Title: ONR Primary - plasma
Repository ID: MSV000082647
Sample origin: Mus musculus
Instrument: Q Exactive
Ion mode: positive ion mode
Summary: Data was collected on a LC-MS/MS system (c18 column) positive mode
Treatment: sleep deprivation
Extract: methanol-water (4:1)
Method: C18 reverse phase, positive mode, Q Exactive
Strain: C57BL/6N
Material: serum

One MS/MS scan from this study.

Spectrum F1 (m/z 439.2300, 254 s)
203.053 999 <C6H12NaO6+>, 259.167 673 <C15H24NaO2+>, 277.142 485 <C14H22NaO4+>, 439.233 309 <C21H36NaO8+ precursor>, 263.162 282 <C14H24NaO3+>, 274.216 229, 259.129 125, 257.106 90, 277.170 82, 161.132 77 <C12H17+>, 85.029 75 <C4H5O2+>, 84.006 49, 144.067 47, 53.898 45
Call: C21H36NaO8+; most likely C21H36O8 as [M+Na]+. No structure assigned. (p = 0.98)
